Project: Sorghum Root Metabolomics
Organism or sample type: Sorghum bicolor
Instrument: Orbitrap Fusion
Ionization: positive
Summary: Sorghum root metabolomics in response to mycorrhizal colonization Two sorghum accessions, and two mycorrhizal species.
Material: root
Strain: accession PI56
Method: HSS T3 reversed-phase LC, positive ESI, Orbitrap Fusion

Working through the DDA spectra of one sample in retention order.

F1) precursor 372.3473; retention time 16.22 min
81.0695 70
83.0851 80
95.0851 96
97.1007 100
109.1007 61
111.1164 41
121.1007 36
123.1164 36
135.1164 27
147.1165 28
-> The ion is C22H46NO3+.
Annotated peaks: 81.0695 C6H9+ | 83.0851 C6H11+ | 95.0851 C7H11+ | 97.1007 C7H13+ | 109.1007 C8H13+ | 111.1164 C8H15+ | 121.1007 C9H13+ | 123.1164 C9H15+ | 135.1164 C10H15+ | 147.1165 C11H15+

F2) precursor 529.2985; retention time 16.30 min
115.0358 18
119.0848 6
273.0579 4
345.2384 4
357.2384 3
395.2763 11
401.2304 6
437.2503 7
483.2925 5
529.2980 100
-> C25H46NaO10+; most likely C25H46O10 as [M+Na]+. No structure assigned.
Annotated peaks: 115.0358 C3H8NaO3+ | 119.0848 C9H11+ | 273.0579 C9H14NaO8+ | 345.2384 C20H34NaO3+ | 395.2763 C21H40NaO5+ | 401.2304 C24H33O5+ | 437.2503 C22H38NaO7+ (C3H8O3 lost) | 483.2925 C24H44NaO8+ (CH2O2 lost) | 529.2980 C25H46NaO10+ (precursor)

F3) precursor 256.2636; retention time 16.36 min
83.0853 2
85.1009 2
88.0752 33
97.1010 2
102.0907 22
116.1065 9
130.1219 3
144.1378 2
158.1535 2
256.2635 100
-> Formula C16H33NO, ion [M+H]+. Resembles Palmitamide (CCCCCCCCCCCCCCCC(N)=O) but not peak for peak; possibly an isomer. Shorthand FA 16:0 amide. The spectrum does not place double bonds or branches.
Annotated peaks: 83.0853 C6H11+ | 85.1009 C6H13+ | 88.0752 C4H10NO+ | 97.1010 C7H13+ | 102.0907 C5H12NO+ | 116.1065 C6H14NO+ | 130.1219 C7H16NO+ | 144.1378 C8H18NO+ | 158.1535 C9H20NO+ (C7H14 lost) | 256.2635 C16H34NO+ (precursor)

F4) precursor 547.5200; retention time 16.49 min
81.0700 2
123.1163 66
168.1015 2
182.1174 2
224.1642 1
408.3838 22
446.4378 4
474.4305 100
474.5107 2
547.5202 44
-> The ion is C35H67N2O2+.
Annotated peaks: 123.1163 C9H15+ | 474.4305 C31H56NO2+ (C4H11N lost) | 547.5202 C35H67N2O2+ (precursor)

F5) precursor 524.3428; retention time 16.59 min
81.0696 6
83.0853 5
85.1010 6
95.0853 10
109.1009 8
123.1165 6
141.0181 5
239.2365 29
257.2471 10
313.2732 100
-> C25H50NO10+; most likely C25H46O10 as [M+NH4]+. No structure assigned.
Annotated peaks: 81.0696 C6H9+ | 83.0853 C6H11+ | 85.1010 C6H13+ | 95.0853 C7H11+ | 109.1009 C8H13+ | 123.1165 C9H15+ | 141.0181 C6H5O4+ | 239.2365 C16H31O+ | 257.2471 C16H33O2+ | 313.2732 C19H37O3+
Candidates for C25H46O10 [M+NH4]+, with the chance of each: 15% CCCCCCCCCCCCCCCC(=O)OCC(O)COC1OC(C(=O)O)C(O)C(O)C1O (in silico) | 5% CCCCCCCCCCCCCCCC(=O)OCC(CO)OC1OC(C(=O)O)C(O)C(O)C1O (in silico) | 80% not listed

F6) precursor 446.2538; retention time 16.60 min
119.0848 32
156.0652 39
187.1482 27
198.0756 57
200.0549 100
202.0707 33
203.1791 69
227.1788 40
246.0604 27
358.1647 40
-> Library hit: CC=C(C)C1C=CC2CC(C)CC(C)C2C1C(O)=C1C(=O)NC(CC(C)(O)C(=O)O)C1=O; C25H35NO6; [M+H]+. Stereochemistry is not determined.
Annotated peaks: 119.0848 C9H11+ | 156.0652 C7H10NO3+ | 187.1482 C14H19+ | 198.0756 C9H12NO4+ | 200.0549 C8H10NO5+ | 202.0707 C8H12NO5+ | 203.1791 C15H23+ | 227.1788 C17H23+ | 358.1647 C20H24NO5+ (C5H12O lost)

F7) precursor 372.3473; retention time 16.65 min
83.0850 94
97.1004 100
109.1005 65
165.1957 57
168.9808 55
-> The ion is C22H46NO3+.
Annotated peaks: 83.0850 C6H11+ | 97.1004 C7H13+ | 109.1005 C8H13+
Candidates for C22H42O3 [M+NH4]+, with the chance of each: 35% 3-hexyl-4-hydroxy-6-undecyloxan-2-one, CCCCCCCCCCCC1CC(O)C(CCCCCC)C(=O)O1 | 9% 18-[(2R,3S)-3-ethyloxiran-2-yl]octadecanoic acid, CCC1OC1CCCCCCCCCCCCCCCCCC(=O)O | 6% 4-hydroxybutyl (Z)-octadec-9-enoate, CCCCCCCCC=CCCCCCCCC(=O)OCCCCO | 50% not listed

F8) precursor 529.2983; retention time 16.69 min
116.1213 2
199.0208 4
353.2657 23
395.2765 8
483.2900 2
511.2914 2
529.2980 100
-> C25H46NaO10+; most likely C25H46O10 as [M+Na]+. No structure assigned.
Annotated peaks: 199.0208 C6H8NaO6+ | 353.2657 C19H38NaO4+ | 395.2765 C21H40NaO5+ | 529.2980 C25H46NaO10+ (precursor)
